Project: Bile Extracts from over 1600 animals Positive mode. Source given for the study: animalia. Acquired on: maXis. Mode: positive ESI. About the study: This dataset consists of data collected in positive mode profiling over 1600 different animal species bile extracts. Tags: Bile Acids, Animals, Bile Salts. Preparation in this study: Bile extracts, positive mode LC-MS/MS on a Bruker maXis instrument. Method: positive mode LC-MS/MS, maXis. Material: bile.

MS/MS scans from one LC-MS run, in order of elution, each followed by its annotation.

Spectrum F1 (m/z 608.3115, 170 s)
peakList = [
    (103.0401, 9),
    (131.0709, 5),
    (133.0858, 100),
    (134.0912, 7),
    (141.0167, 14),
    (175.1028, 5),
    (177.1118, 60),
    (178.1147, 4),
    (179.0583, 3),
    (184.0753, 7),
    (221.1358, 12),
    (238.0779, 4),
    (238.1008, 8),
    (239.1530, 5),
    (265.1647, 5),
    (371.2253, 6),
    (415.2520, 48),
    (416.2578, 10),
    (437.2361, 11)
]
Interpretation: Ion formula C24H50NO16+; adduct and structure open. This ion alone may not settle the call.
Assigned peaks: 415.2520 = C18H39O10+; 371.2253 = C16H35O9+; 265.1647 = C12H25O6+; 221.1358 = C10H21O5+; 177.1118 = C8H17O4+; 141.0167 = C6H5O4+; 133.0858 = C6H13O3+; 131.0709 = C6H11O3+; 103.0401 = C4H7O3+

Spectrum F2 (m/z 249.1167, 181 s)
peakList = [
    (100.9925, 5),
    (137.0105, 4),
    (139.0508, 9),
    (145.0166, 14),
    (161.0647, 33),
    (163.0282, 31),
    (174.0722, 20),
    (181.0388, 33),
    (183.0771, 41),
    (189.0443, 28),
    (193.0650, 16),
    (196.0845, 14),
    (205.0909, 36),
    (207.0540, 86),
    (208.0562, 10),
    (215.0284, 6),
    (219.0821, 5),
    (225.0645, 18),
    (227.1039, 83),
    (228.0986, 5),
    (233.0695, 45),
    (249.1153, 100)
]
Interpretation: Not annotated.

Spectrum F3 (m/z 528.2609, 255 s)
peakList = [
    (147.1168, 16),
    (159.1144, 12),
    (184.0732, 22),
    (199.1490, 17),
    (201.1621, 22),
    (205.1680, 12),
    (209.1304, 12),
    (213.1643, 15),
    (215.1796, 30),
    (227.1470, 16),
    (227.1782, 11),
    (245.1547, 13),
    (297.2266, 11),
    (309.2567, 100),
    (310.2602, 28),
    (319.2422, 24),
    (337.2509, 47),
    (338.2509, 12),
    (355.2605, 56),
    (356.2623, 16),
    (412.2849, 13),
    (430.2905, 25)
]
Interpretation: Ion C26H42NO8S+, likely [M+H]+ of C26H41NO8S; structure open.
Ranked candidates for C26H41NO8S [M+H]+: CC(CCC(=O)NCC(=O)O)C1CCC2C3CCC4CC(OS(=O)(=O)O)CCC4(C)C3CC(=O)C12C (in silico): 0.21; other: 0.79
Assigned peaks: 412.2849 = C23H42NO3S+; 355.2605 = C24H35O2+; 337.2509 = C24H33O+; 309.2567 = C23H33+; 297.2266 = C18H33OS+; 227.1782 = C17H23+; 227.1470 = C13H23OS+; 215.1796 = C16H23+; 213.1643 = C16H21+; 209.1304 = C16H17+; 201.1621 = C15H21+; 199.1490 = C15H19+; 147.1168 = C11H15+

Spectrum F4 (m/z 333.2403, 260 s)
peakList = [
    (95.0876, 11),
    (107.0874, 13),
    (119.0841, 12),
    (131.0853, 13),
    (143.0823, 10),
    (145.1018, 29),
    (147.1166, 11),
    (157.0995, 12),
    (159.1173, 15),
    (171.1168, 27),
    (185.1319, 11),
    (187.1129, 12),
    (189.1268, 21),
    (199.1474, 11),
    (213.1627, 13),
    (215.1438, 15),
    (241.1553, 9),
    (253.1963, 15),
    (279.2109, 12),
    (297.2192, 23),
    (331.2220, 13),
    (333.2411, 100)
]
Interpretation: Ion formula C21H33O3+; adduct and structure open. Likely class: Steroids and steroid derivatives.
Ranked candidates for C21H32O3 [M+H]+: Alfaxalone, CC(=O)C1CCC2C3CCC4CC(O)CCC4(C)C3C(=O)CC12C: 0.38; CC(=O)C1CCC2C3CCC4CCCC(O)C4(C)C3C(=O)CC12C: 0.04; other: 0.58
Assigned peaks: 333.2411 = precursor; 297.2192 = C21H29O+; 279.2109 = C21H27+; 253.1963 = C19H25+; 215.1438 = C15H19O+; 213.1627 = C16H21+; 199.1474 = C15H19+; 189.1268 = C13H17O+; 187.1129 = C13H15O+; 185.1319 = C14H17+; 171.1168 = C13H15+; 159.1173 = C12H15+; 157.0995 = C12H13+; 147.1166 = C11H15+; 145.1018 = C11H13+; 131.0853 = C10H11+; 119.0841 = C9H11+

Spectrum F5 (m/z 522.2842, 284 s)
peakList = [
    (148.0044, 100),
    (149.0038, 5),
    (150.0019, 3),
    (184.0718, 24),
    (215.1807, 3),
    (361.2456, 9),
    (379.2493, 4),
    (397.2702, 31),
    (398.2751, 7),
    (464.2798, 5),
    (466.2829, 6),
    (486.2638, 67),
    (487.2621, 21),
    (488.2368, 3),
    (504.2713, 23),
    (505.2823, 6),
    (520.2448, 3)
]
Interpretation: Tentative: Taurodeoxycholic acid (C26H45NO6S, [M+Na]+), CC(CCC(=O)NCCS(=O)(=O)O)C1CCC2C3CCC4CC(O)CCC4(C)C3CC(O)C12C, or a close isomer. The isomer Taurochenodeoxycholic acid (CC(CCC(=O)NCCS(=O)(=O)O)C1CCC2C3C(O)CC4CC(O)CCC4(C)C3CCC12C) fits about as well.
Assigned peaks: 148.0044 = C2H7NNaO3S+

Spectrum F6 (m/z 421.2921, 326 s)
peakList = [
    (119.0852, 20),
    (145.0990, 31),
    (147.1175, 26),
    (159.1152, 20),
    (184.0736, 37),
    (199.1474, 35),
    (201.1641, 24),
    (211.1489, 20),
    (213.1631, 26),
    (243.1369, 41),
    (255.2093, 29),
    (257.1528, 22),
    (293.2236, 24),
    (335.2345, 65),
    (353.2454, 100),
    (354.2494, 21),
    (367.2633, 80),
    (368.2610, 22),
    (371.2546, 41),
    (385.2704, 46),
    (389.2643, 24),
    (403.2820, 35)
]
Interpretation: C25H40O5, [M+H]+: COC(=O)CCC(C)C1CCC2C3C(O)CC4CC(O)CCC4(C)C3CC(=O)C12C or an isomer (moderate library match).
Assigned peaks: 389.2643 = C24H37O4+; 385.2704 = C25H37O3+; 371.2546 = C24H35O3+; 367.2633 = C25H35O2+; 353.2454 = C24H33O2+; 335.2345 = C24H31O+; 213.1631 = C16H21+; 211.1489 = C16H19+; 199.1474 = C15H19+; 159.1152 = C12H15+; 147.1175 = C11H15+; 119.0852 = C9H11+

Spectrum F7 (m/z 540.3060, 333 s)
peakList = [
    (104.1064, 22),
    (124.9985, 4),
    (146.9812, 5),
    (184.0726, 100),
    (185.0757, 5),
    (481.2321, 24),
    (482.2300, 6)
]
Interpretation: Ion formula C26H48NNaO7P+; adduct and structure open.
Assigned peaks: 482.2300 = C22H38NNaO7P+; 481.2321 = C23H39NaO7P+; 146.9812 = C2H5NaO4P+; 104.1064 = C5H14NO+

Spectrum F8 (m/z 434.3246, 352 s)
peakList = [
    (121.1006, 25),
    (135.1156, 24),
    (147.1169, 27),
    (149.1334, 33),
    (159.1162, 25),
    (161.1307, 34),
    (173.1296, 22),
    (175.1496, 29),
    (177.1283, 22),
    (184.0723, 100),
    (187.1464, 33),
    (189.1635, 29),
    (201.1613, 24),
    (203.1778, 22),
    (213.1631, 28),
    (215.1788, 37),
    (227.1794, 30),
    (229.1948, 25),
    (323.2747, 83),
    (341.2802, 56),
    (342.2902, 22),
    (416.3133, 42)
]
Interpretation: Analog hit: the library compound | CC(CCC(=O)N(C)CC(=O)O)C1CCC2C3CCC4CC(O)CCC4(C)C3CCC12C | [M+H]+ | delta -14.0157 | -CH2. That gives C26H43NO4 ([M+H]+). The formula is firmer than the structure.
Assigned peaks: 416.3133 = C26H42NO3+; 341.2802 = C24H37O+; 323.2747 = C24H35+; 229.1948 = C17H25+; 227.1794 = C17H23+; 215.1788 = C16H23+; 213.1631 = C16H21+; 203.1778 = C15H23+; 189.1635 = C14H21+; 187.1464 = C14H19+; 177.1283 = C12H17O+; 161.1307 = C12H17+; 159.1162 = C12H15+; 149.1334 = C11H17+; 147.1169 = C11H15+; 135.1156 = C10H15+; 121.1006 = C9H13+

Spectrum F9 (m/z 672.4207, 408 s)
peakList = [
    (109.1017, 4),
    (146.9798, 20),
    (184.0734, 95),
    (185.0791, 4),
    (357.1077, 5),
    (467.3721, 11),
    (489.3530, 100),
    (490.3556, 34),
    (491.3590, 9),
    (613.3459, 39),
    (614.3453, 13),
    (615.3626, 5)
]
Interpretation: Ion formula C33H64NNaO9P+; adduct and structure open. Likely class: Glycerophospholipids.
Assigned peaks: 615.3626 = C30H57NaO9P+; 614.3453 = C29H54NNaO9P+; 613.3459 = C30H55NaO9P+

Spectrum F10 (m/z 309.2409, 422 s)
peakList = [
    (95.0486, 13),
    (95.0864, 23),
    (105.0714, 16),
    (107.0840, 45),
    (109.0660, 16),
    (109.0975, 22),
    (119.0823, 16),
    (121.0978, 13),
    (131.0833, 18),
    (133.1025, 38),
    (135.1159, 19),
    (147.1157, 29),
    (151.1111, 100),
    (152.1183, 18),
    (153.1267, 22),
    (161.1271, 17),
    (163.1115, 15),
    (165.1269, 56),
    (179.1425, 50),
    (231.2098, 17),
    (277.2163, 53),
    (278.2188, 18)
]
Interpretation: Ion formula C19H33O3+; adduct and structure open. Likely class: Fatty Acyls.
Assigned peaks: 277.2163 = C18H29O2+; 231.2098 = C17H27+; 179.1425 = C12H19O+; 165.1269 = C11H17O+; 163.1115 = C11H15O+; 153.1267 = C10H17O+; 151.1111 = C10H15O+; 147.1157 = C11H15+; 135.1159 = C10H15+; 133.1025 = C10H13+; 109.0660 = C7H9O+; 107.0840 = C8H11+; 95.0864 = C7H11+; 95.0486 = C6H7O+

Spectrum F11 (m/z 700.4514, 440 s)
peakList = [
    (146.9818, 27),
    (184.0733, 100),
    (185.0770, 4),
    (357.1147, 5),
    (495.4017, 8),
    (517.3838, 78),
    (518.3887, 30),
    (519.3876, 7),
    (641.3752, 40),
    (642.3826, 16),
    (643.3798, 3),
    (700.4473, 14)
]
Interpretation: Ion formula C35H68NNaO9P+; adduct and structure open.
Assigned peaks: 700.4473 = precursor; 641.3752 = C32H59NaO9P+; 146.9818 = C2H5NaO4P+

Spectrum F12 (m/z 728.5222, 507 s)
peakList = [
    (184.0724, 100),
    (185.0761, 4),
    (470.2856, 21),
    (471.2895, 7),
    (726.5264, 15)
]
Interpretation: Lipid: PC 32:3 (C40H74NO8P, [M+H]+). Sum composition; the individual chains are not resolved.
Assigned peaks: 470.2856 = C21H45NO8P+

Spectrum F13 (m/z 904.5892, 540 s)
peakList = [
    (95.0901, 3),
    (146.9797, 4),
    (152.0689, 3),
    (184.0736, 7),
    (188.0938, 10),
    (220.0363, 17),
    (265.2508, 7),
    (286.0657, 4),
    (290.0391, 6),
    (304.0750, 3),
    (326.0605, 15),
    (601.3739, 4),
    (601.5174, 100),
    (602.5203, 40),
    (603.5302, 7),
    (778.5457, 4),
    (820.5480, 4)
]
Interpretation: Ion C47H87NO13P+, likely [M+H]+ of C47H86NO13P; structure open.
Ranked candidates for C47H86NO13P [M+H]+: CCCCCC=CCC=CCCCCCCCC(=O)OC(COC(=O)CCCCCCCC=CCCCCCCCC)COP(=O)(O)OCCNCC1(O)OCC(O)C(O)C1O (in silico): 0.10; other: 0.90
Assigned peaks: 601.5174 = C39H69O4+; 265.2508 = C18H33O+; 220.0363 = C7H11NO5P+

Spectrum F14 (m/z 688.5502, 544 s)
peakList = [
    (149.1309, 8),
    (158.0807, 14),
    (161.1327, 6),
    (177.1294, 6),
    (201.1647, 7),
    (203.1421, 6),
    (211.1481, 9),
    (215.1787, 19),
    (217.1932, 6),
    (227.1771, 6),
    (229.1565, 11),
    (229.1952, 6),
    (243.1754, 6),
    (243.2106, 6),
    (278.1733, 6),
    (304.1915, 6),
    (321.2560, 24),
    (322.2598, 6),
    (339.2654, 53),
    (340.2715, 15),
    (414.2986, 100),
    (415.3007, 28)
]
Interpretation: Ion C42H74NO6+, likely [M+H]+ of C42H73NO6; structure open.
Ranked candidates for C42H73NO6 [M+H]+: CCCCCCCCCCCCCCCC(=O)OC1CCC2(C)C(CCC3C2CC(O)C2(C)C(C(C)CCC(=O)NCC(=O)O)CCC32)C1: 0.45; other: 0.55
Assigned peaks: 414.2986 = C26H40NO3+; 339.2654 = C24H35O+; 321.2560 = C24H33+; 304.1915 = C18H26NO3+; 278.1733 = C16H24NO3+; 243.2106 = C18H27+; 243.1754 = C17H23O+; 229.1952 = C17H25+; 229.1565 = C16H21O+; 227.1771 = C17H23+; 217.1932 = C16H25+; 215.1787 = C16H23+; 211.1481 = C16H19+; 203.1421 = C14H19O+; 201.1647 = C15H21+; 161.1327 = C12H17+; 158.0807 = C7H12NO3+; 149.1309 = C11H17+

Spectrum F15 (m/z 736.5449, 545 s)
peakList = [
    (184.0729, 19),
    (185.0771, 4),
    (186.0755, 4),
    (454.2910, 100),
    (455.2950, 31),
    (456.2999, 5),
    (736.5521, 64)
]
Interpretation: Ion C44H75NNaO6+, likely [M+Na]+ of C44H75NO6; structure open.
Ranked candidates for C44H75NO6 [M+Na]+: CCCCCCCCC=CCCCCCCCC(=O)OC1CCC2(C)C(CCC3C2CC(O)C2(C)C(C(C)CCC(=O)NCC(=O)O)CCC32)C1 (in silico): 0.08; CCCCCCCCC=CCCCCCCCC(=O)OC1CC2C(CCC3CC(O)CCC32C)C2CCC(C(C)CCC(=O)NCC(=O)O)C12C (in silico): 0.05; CCCCCCCCC=CCCCCCCCC(=O)OC1CC2CC(O)CCC2(C)C2CCC3(C)C(C(C)CCC(=O)NCC(=O)O)CCC3C12 (in silico): 0.03; other: 0.84

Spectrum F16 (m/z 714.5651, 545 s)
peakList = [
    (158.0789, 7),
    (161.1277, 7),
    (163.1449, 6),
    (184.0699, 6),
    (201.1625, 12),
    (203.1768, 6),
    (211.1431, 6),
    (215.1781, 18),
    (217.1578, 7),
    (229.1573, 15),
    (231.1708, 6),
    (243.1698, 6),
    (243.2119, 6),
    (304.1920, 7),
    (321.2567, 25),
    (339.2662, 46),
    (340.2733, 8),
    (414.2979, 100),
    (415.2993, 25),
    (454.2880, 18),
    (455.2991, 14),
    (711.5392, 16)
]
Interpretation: Ion C44H76NO6+, likely [M+H]+ of C44H75NO6; structure open.
Ranked candidates for C44H75NO6 [M+H]+: CCCCCCCCC=CCCCCCCCC(=O)OC1CCC2(C)C(CCC3C2CC(O)C2(C)C(C(C)CCC(=O)NCC(=O)O)CCC32)C1 (in silico): 0.14; other: 0.86
Assigned peaks: 414.2979 = C26H40NO3+; 339.2662 = C24H35O+; 321.2567 = C24H33+; 304.1920 = C18H26NO3+; 243.2119 = C18H27+; 229.1573 = C16H21O+; 217.1578 = C15H21O+; 215.1781 = C16H23+; 201.1625 = C15H21+

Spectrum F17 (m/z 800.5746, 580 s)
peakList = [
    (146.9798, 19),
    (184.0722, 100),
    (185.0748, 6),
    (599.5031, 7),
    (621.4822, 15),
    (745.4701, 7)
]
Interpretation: Ion C44H83NO9P+, likely [M+H]+ of C44H82NO9P; structure open.
Assigned peaks: 599.5031 = C39H67O4+

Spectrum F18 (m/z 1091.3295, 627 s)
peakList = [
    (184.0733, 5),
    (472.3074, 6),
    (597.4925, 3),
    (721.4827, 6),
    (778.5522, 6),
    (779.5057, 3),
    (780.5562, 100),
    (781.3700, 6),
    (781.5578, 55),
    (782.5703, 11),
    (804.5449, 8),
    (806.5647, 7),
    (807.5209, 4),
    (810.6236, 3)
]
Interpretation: No confident match or formula.

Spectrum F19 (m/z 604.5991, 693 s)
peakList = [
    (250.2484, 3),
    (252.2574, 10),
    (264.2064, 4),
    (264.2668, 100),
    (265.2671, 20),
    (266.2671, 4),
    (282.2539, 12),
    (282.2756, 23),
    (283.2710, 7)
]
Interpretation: ceramide; Cer 18:1;O2/22:0; C40H79NO3; [M+H-H2O]+.
Assigned peaks: 264.2668 = C18H34N+
